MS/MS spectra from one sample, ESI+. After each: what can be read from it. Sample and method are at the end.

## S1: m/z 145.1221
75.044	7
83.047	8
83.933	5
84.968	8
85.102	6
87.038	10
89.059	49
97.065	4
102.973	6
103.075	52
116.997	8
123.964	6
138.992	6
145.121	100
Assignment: C8H17O2+; most likely C8H16O2 as [M+H]+. No structure assigned. Elutes at 210 s.
Possible structures for C8H16O2 [M+H]+ (probability): octanoate, CCCCCCCC(=O)O: 0.52; Methyl heptanoate, CCCCCCC(=O)OC: 0.10; 6-Methylheptanoic acid, CC(C)CCCCC(=O)O: 0.05; 2-Methylheptanoic acid, CCCCCC(C)C(=O)O: 0.05; 5-Methylheptanoic acid, CCC(C)CCCC(=O)O: 0.03; none of these: 0.25
Peaks: 145.121 precursor; 103.075 C5H11O2+ (C3H6 lost); 97.065 C6H9O+ (C2H8O lost); 85.102 C6H13+ (C2H4O2 lost); 75.044 C3H7O2+ (C5H10 lost)

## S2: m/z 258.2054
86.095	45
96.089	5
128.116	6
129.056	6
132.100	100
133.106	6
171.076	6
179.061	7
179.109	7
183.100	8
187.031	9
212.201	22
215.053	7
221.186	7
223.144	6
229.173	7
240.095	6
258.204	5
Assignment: C14H28NO3+; most likely C14H27NO3 as [M+H]+. No structure assigned. Class: Carboxylic acids and derivatives. Elutes at 226 s.
Possible structures for C14H27NO3 [M+H]+ (probability): Leu-C8:0, CCCCCCCC(=O)NC(CC(C)C)C(=O)O: 0.09; 3-methyl-2-(octanoylamino)pentanoic acid, CCCCCCCC(=O)NC(C(=O)O)C(C)CC (in silico): 0.04; none of these: 0.87
Peaks: 258.204 precursor; 212.201 C13H26NO+ (CH2O2 lost); 132.100 C6H14NO2+; 86.095 C5H12N+

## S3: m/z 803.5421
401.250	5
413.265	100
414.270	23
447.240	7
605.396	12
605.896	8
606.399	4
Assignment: The ion is C48H76NaO8+. Elutes at 232 s.

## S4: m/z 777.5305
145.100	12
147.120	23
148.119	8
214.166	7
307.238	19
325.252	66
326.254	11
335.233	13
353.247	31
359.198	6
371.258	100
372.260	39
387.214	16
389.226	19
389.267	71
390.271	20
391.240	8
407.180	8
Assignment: The ion is C48H73O8+. Elutes at 236 s.
Peaks: 407.180 C32H23+; 391.240 C30H31+; 389.267 C24H37O4+; 389.226 C30H29+; 387.214 C23H31O5+; 371.258 C24H35O3+; 359.198 C25H27O2+; 353.247 C24H33O2+; 325.252 C23H33O+; 145.100 C11H13+

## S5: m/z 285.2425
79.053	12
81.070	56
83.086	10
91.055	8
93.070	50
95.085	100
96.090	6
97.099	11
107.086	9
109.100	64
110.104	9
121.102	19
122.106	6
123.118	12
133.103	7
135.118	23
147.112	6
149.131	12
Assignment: The ion is C17H33O3+. Elutes at 240 s.
Peaks: 121.102 C9H13+; 109.100 C8H13+; 95.085 C7H11+; 93.070 C7H9+; 91.055 C7H7+; 83.086 C6H11+; 81.070 C6H9+; 79.053 C6H7+

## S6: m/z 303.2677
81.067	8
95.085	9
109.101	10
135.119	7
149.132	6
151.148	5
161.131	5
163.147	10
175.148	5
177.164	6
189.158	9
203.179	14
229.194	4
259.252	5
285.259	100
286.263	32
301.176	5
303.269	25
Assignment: The ion is C21H35O+. Elutes at 261 s.
Possible structures (probability): pregnanediol, CC(O)C1CCC2C3CCC4CC(O)CCC4(C)C3CCC12C as [M+H-H2O]+: 0.11; 5alpha-Pregnan-20-one, CC(=O)C1CCC2C3CCC4CCCCC4(C)C3CCC12C as [M+H]+: 0.08; CC12CCCCC1=CCC1C2CCC2(C)C(CCO)CCC12 as [M+H]+: 0.06; 3beta-Hydroxypregn-5-ene, CCC1CCC2C3CC=C4CC(O)CCC4(C)C3CCC12C as [M+H]+: 0.04; none of these: 0.71
Peaks: 303.269 precursor; 285.259 C21H33+ (H2O lost); 229.194 C17H25+ (C4H10O lost); 203.179 C15H23+; 177.164 C13H21+; 175.148 C13H19+; 163.147 C12H19+; 161.131 C12H17+; 151.148 C11H19+; 149.132 C11H17+; 109.101 C8H13+; 95.085 C7H11+

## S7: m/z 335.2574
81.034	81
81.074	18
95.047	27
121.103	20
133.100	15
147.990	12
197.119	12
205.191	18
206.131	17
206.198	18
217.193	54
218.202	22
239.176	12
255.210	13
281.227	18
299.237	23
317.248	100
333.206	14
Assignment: The ion is C21H35O3+. Elutes at 272 s.
Possible structures for C21H34O3 [M+H]+ (probability): CC(=O)C1(O)CCC2C3CCC4CC(O)CCC4(C)C3CCC21C: 0.12; CC(=O)C1CCC2C3CC(O)C4CC(O)CCC4(C)C3CCC12C: 0.11; none of these: 0.77
Peaks: 317.248 C21H33O2+ (H2O lost); 299.237 C21H31O+ (2 H2O lost); 281.227 C21H29+ (3 H2O lost); 255.210 C19H27+ (C2H8O3 lost); 218.202 C16H26+•; 217.193 C16H25+; 206.131 C13H18O2+•; 81.034 C5H5O+

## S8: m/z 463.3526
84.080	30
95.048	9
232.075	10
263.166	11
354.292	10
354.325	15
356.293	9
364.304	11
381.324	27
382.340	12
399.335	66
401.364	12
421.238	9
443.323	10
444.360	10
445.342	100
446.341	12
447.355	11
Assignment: Tentative composition C27H47N2O4+. Elutes at 273 s.
Peaks: 445.342 C27H45N2O3+ (H2O lost); 399.335 C26H43N2O+ (CH2O2 + H2O lost); 381.324 C26H41N2+ (CH6O4 lost); 356.293 C24H38NO+; 95.048 C6H7O+; 84.080 C5H10N+

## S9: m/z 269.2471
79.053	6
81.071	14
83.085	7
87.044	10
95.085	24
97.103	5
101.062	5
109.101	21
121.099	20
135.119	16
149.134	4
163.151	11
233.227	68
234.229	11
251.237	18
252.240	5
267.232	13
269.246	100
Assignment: The ion is C17H33O2+. Elutes at 280 s.
Peaks: 269.246 precursor; 251.237 C17H31O+ (H2O lost); 233.227 C17H29+ (2 H2O lost); 109.101 C8H13+; 95.085 C7H11+; 87.044 C4H7O2+; 83.085 C6H11+; 79.053 C6H7+

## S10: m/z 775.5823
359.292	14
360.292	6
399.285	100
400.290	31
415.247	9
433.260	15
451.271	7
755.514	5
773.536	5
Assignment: The ion is C48H80NaO6+. Class: Steroids and steroid derivatives. Elutes at 310 s.

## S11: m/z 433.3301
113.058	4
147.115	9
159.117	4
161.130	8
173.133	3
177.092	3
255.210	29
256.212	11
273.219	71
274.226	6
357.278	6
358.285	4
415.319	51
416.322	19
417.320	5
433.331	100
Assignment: The ion is C27H45O4+. Elutes at 317 s.
Peaks: 433.331 precursor; 415.319 C27H43O3+ (H2O lost); 357.278 C24H37O2+ (C3H8O2 lost); 273.219 C19H29O+; 255.210 C19H27+; 177.092 C11H13O2+; 173.133 C13H17+; 159.117 C12H15+; 147.115 C11H15+

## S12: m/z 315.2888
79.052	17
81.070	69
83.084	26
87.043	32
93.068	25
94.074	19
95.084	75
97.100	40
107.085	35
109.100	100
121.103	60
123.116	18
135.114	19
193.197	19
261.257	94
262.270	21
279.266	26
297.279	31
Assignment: The ion is C19H39O3+. Elutes at 331 s.
Peaks: 297.279 C19H37O2+ (H2O lost); 279.266 C19H35O+ (2 H2O lost); 261.257 C19H33+ (3 H2O lost); 123.116 C9H15+; 109.100 C8H13+; 107.085 C8H11+; 97.100 C7H13+; 95.084 C7H11+; 87.043 C4H7O2+; 83.084 C6H11+; 81.070 C6H9+

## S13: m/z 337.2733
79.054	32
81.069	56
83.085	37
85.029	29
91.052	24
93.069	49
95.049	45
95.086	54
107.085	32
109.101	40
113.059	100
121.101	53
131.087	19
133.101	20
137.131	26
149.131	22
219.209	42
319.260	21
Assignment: The ion is C21H37O3+. Elutes at 333 s.
Peaks: 319.260 C21H35O2+ (H2O lost); 219.209 C16H27+; 137.131 C10H17+; 133.101 C10H13+; 121.101 C9H13+; 113.059 C6H9O2+; 109.101 C8H13+; 107.085 C8H11+; 95.086 C7H11+; 95.049 C6H7O+; 93.069 C7H9+; 85.029 C4H5O2+; 83.085 C6H11+; 81.069 C6H9+; 79.054 C6H7+

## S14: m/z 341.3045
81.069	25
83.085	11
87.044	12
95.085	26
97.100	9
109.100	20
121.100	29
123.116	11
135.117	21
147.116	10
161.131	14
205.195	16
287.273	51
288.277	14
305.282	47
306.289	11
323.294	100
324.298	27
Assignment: C21H41O3+; most likely C21H40O3 as [M+H]+. No structure assigned. Elutes at 339 s.
Possible structures for C21H40O3 [M+H]+ (probability): henicosa-12,15-diene-1,2,4-triol, CCCCCC=CCC=CCCCCCCCC(O)CC(O)CO: 0.27; henicosa-12,15-diene-1,2,3-triol, CCCCCC=CCC=CCCCCCCCCC(O)C(O)CO: 0.05; none of these: 0.68
Peaks: 323.294 C21H39O2+ (H2O lost); 305.282 C21H37O+ (2 H2O lost); 287.273 C21H35+ (3 H2O lost); 161.131 C12H17+; 147.116 C11H15+; 135.117 C10H15+; 123.116 C9H15+; 121.100 C9H13+; 109.100 C8H13+; 97.100 C7H13+; 95.085 C7H11+; 87.044 C4H7O2+; 83.085 C6H11+; 81.069 C6H9+

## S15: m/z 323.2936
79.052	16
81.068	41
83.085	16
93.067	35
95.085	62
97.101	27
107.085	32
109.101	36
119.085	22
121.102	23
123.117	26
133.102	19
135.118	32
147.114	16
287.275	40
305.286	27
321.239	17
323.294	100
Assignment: The ion is C21H39O2+. Elutes at 340 s.
Peaks: 323.294 precursor; 133.102 C10H13+; 123.117 C9H15+; 121.102 C9H13+; 119.085 C9H11+; 109.101 C8H13+; 107.085 C8H11+; 97.101 C7H13+; 95.085 C7H11+; 83.085 C6H11+; 81.068 C6H9+

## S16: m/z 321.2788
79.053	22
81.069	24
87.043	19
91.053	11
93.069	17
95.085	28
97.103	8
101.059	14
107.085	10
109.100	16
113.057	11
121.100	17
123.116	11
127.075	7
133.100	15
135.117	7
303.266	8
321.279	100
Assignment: C21H37O2+; most likely C21H36O2 as [M+H]+. No structure assigned. Elutes at 348 s.
Peaks: 321.279 precursor; 303.266 C21H35O+ (H2O lost); 135.117 C10H15+; 133.100 C10H13+; 127.075 C7H11O2+; 123.116 C9H15+; 109.100 C8H13+; 107.085 C8H11+; 101.059 C5H9O2+; 95.085 C7H11+; 93.069 C7H9+; 91.053 C7H7+; 87.043 C4H7O2+; 81.069 C6H9+; 79.053 C6H7+

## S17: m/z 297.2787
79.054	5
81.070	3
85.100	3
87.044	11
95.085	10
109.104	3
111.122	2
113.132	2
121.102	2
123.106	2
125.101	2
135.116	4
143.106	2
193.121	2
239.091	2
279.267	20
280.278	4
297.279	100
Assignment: The ion is C19H37O2+. Elutes at 371 s.
Peaks: 297.279 precursor; 279.267 C19H35O+ (H2O lost); 143.106 C8H15O2+; 135.116 C10H15+; 113.132 C8H17+; 95.085 C7H11+; 87.044 C4H7O2+; 85.100 C6H13+; 81.070 C6H9+; 79.054 C6H7+

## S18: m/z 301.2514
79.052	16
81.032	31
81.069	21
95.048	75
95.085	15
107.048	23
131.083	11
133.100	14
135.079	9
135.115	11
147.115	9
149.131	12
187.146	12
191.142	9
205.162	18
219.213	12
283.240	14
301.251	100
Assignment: The ion is C21H33O+. Elutes at 373 s.
Possible structures for C21H32O [M+H]+ (probability): 2-[(1E,8Z,11Z)-heptadeca-1,8,11-trienyl]furan, CCCCCC=CCC=CCCCCCC=Cc1ccco1: 0.19; none of these: 0.81
Peaks: 301.251 precursor; 283.240 C21H31+ (H2O lost); 191.142 C13H19O+; 149.131 C11H17+; 147.115 C11H15+; 133.100 C10H13+; 107.048 C7H7O+; 95.085 C7H11+; 95.048 C6H7O+; 81.069 C6H9+; 81.032 C5H5O+

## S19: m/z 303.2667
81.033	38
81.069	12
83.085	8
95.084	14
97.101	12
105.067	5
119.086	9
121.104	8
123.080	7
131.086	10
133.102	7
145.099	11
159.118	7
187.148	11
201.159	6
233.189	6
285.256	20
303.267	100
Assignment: The ion is C21H35O+. Elutes at 388 s.
Peaks: 303.267 precursor; 285.256 C21H33+ (H2O lost); 233.189 C16H25O+ (C5H10 lost); 187.148 C14H19+; 133.102 C10H13+; 131.086 C10H11+; 123.080 C8H11O+; 119.086 C9H11+; 97.101 C7H13+; 83.085 C6H11+; 81.069 C6H9+; 81.033 C5H5O+

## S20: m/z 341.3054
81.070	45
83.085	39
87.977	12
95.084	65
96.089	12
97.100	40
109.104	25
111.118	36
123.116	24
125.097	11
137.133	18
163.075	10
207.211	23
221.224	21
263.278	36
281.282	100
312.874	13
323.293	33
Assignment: The ion is C21H41O3+. Elutes at 406 s.
Peaks: 323.293 C21H39O2+ (H2O lost); 281.282 C19H37O+ (C2H4O2 lost); 207.211 C15H27+; 137.133 C10H17+; 125.097 C8H13O+; 123.116 C9H15+; 97.100 C7H13+; 95.084 C7H11+; 83.085 C6H11+; 81.070 C6H9+

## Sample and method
Source: Homo sapiens
MS platform: maXis
Sample: material: feces; method: reverse phase C18, ESI positive, maXis II; clinical group: healthy; extract: methanol-water (1:1)
Dataset: twin study
